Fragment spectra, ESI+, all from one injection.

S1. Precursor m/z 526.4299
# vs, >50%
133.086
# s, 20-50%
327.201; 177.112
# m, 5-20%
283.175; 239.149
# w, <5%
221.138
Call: Likely formula C27H56O8 ([M+NH4]+, ion C27H60NO8+). Class: Organooxygen compounds. Confidence 0.98. Retention 20.0 min.
Possible structures for C27H56O8 [M+NH4]+ (probability): CCCCCCCCCCCCCOCCOCCOCCOCCOCCOCCOCCO: 17% | CCCCCCCCCCCC(C)OCCOCCOCCOCCOCCOCCOCCO (in silico): 9% | something else: 74%

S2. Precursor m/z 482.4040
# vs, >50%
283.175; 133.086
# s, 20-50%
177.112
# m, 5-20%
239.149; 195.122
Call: Likely formula C25H52O7 ([M+NH4]+, ion C25H56NO7+). Class: Organooxygen compounds. Confidence 0.90. Retention 20.3 min.
Possible structures for C25H52O7 [M+NH4]+ (probability): CCCCCCCCCCCCCOCCOCCOCCOCCOCCOCCO: 24% | CCCCCCCCCCCC(C)OCCOCCOCCOCCOCCOCCO (in silico): 8% | something else: 68%

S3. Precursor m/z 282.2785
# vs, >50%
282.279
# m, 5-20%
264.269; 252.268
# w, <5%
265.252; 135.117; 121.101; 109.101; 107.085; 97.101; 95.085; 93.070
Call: C18H37NO2, seen as [M+H-H2O]+: SPB 18:1;O2. Class: sphingoid base. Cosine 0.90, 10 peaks. Retention 20.3 min.

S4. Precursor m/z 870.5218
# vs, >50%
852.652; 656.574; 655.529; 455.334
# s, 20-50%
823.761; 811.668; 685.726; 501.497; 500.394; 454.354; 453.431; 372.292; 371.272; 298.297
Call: Unknown. Retention 20.7 min.

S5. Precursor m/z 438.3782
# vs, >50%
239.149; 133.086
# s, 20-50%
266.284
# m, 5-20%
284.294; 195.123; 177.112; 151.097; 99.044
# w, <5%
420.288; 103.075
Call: Likely formula C23H48O6 ([M+NH4]+, ion C23H52NO6+). Class: Organooxygen compounds. Confidence 0.95. Retention 20.7 min.
Possible structures for C23H48O6 [M+NH4]+ (probability): CCCCCCCCCCCC(C)OCCOCCOCCOCCOCCO (in silico): 14% | 2-[2-[2-[2-(2-tridecoxyethoxy)ethoxy]ethoxy]ethoxy]ethanol, CCCCCCCCCCCCCOCCOCCOCCOCCOCCO: 10% | something else: 76%

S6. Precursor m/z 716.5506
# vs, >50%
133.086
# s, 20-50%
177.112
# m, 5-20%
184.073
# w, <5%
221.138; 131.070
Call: Likely formula C36H74O12 ([M+NH4]+, ion C36H78NO12+). Class: Organooxygen compounds. Confidence 0.97. Retention 20.9 min.
Possible structures for C36H74O12 [M+NH4]+ (probability): CCCCCCCCCCCCCCOCCOCCOCCOCCOCCOCCOCCOCCOCCOCCOCCO: 52% | something else: 48%

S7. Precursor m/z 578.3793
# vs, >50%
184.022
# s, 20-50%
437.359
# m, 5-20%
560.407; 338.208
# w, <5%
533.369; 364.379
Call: PE 24:1, C29H56NO8P, [M+H]+; phosphatidylethanolamine by its class-specific fragments. Sum composition; the individual chains are not resolved. Retention 20.9 min.

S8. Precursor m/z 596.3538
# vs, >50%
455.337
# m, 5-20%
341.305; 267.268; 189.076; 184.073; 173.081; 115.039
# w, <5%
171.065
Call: Composition C28H55NO10P+; not identified further. Class: Glycerophospholipids. Confidence 0.98. Retention 21.0 min.

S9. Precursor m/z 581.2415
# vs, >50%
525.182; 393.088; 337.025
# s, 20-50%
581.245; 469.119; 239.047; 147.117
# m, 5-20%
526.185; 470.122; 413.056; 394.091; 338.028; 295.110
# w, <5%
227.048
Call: Not annotated. Retention 22.7 min.

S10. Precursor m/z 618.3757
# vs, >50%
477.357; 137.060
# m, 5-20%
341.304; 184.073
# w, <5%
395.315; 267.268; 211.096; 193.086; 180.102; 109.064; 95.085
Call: Composition C31H57NO9P+; not identified further. Class: Glycerophospholipids. Confidence 0.96. Retention 23.6 min.

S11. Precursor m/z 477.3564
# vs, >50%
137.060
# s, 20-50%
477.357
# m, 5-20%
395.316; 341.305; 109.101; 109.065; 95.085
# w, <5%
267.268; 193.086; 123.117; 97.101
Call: Formula only (level 4): ion C29H49O5+; adduct uncertain. Retention 23.7 min.

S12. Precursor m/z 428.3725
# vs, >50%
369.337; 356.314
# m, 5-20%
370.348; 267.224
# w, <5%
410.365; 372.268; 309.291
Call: Composition C25H50NO4+; not identified further. Confidence 0.94. Retention 24.8 min.

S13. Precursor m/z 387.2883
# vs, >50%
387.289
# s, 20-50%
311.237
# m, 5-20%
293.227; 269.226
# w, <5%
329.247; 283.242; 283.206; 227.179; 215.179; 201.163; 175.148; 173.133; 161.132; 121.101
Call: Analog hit: FA 22:6 ethyl ester | [M+H]+ | delta +30.0106 | +CH2O. That gives C25H38O3 ([M+H]+). The scaffold is a hypothesis. Retention 24.9 min.

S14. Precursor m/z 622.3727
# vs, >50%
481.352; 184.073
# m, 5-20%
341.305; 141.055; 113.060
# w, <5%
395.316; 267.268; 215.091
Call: Composition C30H57NO10P+; not identified further. Class: Glycerophospholipids. Confidence 0.99. Retention 24.9 min.

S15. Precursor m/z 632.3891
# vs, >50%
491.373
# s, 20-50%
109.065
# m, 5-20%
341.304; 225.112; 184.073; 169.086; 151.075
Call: Composition C32H59NO9P+; not identified further. Class: Glycerophospholipids. Confidence 0.92. Retention 25.3 min.

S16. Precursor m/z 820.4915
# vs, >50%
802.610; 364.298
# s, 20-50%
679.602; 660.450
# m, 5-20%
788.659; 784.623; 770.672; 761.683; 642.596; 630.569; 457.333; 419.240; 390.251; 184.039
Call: Unassigned. Retention 25.8 min.

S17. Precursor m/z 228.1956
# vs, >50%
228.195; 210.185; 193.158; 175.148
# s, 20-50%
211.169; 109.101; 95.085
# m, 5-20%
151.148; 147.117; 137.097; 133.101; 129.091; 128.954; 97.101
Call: Likely formula C13H25NO2 ([M+H]+, ion C13H26NO2+). Class: Fatty Acyls. Confidence 0.95. Retention 28.0 min.
Possible structures for C13H25NO2 [M+H]+ (probability): 13-aminotridec-8-enoic acid, NCCCCC=CCCCCCCC(=O)O: 32% | something else: 68%

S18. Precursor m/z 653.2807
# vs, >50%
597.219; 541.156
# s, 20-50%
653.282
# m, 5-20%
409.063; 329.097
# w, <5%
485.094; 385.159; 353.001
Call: Ion C36H40F3N2O6+; neutral C36H39F3N2O6, RDBE 17; structure open. Retention 28.1 min.

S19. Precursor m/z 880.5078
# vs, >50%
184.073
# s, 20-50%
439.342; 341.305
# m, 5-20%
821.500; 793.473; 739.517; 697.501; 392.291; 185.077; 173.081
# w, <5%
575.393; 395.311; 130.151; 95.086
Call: Unassigned. Retention 28.6 min.

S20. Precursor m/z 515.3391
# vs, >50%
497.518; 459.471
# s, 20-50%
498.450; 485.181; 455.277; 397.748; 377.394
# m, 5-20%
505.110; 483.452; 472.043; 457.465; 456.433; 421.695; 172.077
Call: Not annotated. Retention 29.9 min.

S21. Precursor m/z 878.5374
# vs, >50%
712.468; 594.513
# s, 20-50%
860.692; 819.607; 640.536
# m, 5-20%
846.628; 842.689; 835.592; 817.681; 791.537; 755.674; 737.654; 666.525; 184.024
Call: Unassigned. Retention 30.2 min.

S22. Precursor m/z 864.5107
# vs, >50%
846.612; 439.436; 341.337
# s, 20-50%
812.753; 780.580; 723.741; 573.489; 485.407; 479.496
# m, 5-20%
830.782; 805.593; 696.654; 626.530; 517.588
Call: Unassigned. Retention 31.9 min.

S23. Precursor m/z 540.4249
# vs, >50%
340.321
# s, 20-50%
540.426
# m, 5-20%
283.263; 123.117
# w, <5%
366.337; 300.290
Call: Composition C31H58NO6+; not identified further. Class: Fatty Acyls. Confidence 0.99. Retention 33.8 min.

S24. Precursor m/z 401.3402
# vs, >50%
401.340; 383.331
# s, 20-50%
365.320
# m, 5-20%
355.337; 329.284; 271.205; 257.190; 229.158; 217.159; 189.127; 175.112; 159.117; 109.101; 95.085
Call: Composition C27H45O2+; not identified further. Class: Steroids and steroid derivatives. Confidence 1.00. Retention 34.6 min.

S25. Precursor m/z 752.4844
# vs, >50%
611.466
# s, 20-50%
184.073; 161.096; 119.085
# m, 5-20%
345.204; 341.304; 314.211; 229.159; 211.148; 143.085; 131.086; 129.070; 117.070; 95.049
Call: Composition C41H71NO9P+; not identified further. Class: Glycerophospholipids. Confidence 0.95. Retention 35.8 min.

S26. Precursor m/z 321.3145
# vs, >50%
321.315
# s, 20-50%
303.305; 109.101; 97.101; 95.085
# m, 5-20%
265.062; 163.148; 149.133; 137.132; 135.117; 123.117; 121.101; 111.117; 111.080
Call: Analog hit: Lactobacillic acid | CCCCCCC1CC1CCCCCCCCCC(=O)O | [M+H-H2O]+ | delta +42.0470 | +C3H6. That gives C22H41O+. Retention 37.3 min.

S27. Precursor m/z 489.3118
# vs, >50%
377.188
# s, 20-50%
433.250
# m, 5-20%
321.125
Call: Likely formula C29H45O4P ([M+H]+, ion C29H46O4P+). Confidence 0.92. Retention 37.6 min.
Possible structures for C29H45O4P [M+H]+ (probability): bis(2,4-ditert-butylphenyl) methyl phosphate, COP(=O)(Oc1ccc(C(C)(C)C)cc1C(C)(C)C)Oc1ccc(C(C)(C)C)cc1C(C)(C)C: 20% | something else: 80%

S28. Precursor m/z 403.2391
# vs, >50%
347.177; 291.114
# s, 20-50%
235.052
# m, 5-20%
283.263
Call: Likely formula C24H35O3P ([M+H]+, ion C24H36O3P+). Class: Benzene and substituted derivatives. Confidence 0.95. Retention 38.3 min.
Possible structures for C24H35O3P [M+H]+ (probability): CC(C)(C)c1ccc(OP(O)Oc2ccc(C(C)(C)C)cc2C(C)(C)C)cc1: 12% | CC(C)(C)c1ccc(OP(O)Oc2ccccc2C(C)(C)C)c(C(C)(C)C)c1: 9% | CCCCOP(Oc1ccc(C(C)(C)C)cc1)Oc1ccc(C(C)(C)C)cc1 (in silico): 4% | something else: 75%

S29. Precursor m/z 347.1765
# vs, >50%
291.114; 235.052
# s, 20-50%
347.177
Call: Likely formula C20H27O3P ([M+H]+, ion C20H28O3P+). Class: Benzene and substituted derivatives. Confidence 0.98. Retention 38.4 min.
Possible structures for C20H27O3P [M+H]+ (probability): CC(C)(C)c1ccc(O[PH](=O)Oc2ccc(C(C)(C)C)cc2)cc1 (in silico): 11% | bis(4-butan-2-ylphenyl) hydrogen phosphite, CCC(C)c1ccc(OP(O)Oc2ccc(C(C)CC)cc2)cc1: 6% | bis(3-tert-butylphenyl) hydrogen phosphite, CC(C)(C)c1cccc(OP(O)Oc2cccc(C(C)(C)C)c2)c1: 4% | CC(C)(C)c1ccccc1O[PH](=O)Oc1ccccc1C(C)(C)C (in silico): 3% | (4-tert-butylphenoxy)-(4-tert-butylphenyl)phosphinic acid, CC(C)(C)c1ccc(OP(=O)(O)c2ccc(C(C)(C)C)cc2)cc1: 3% | something else: 73%

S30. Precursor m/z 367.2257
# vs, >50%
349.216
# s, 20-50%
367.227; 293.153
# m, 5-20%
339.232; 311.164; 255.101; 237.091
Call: Composition C24H31O3+; not identified further. Confidence 0.99. Retention 39.0 min.

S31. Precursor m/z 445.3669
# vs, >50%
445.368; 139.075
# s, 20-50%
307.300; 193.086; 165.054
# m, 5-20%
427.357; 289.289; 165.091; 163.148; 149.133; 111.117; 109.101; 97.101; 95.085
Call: Composition C29H49O3+; not identified further. Confidence 0.91. Retention 41.2 min.

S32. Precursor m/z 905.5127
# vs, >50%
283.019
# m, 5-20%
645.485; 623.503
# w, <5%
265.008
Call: Lipid PI 38:6 (C47H79O13P, [M+Na]+); chains and positions are not fixed. Confidence 0.98. Retention 41.5 min.

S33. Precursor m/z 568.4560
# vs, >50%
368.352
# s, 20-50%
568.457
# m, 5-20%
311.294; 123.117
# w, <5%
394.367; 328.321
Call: Ion formula probably C33H62NO6+. Confidence 0.85. Retention 42.6 min.

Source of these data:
Organism or sample type: Papio anubis
Mass spectrometer: LTQ Orbitrap Velos (Thermo Scientific)
Study design: Study of how moderate maternal nutrient restriction causing intrauterine growth restriction affects fetal baboon cardiac tissue. Lipidomics of fetal heart tissue was done, with fetuses from control-fed or 70% diet-restricted mothers.
Material: fetal cardiac tissue
Project: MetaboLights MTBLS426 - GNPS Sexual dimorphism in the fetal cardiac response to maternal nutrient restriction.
Tags: Papio anubis
MassIVE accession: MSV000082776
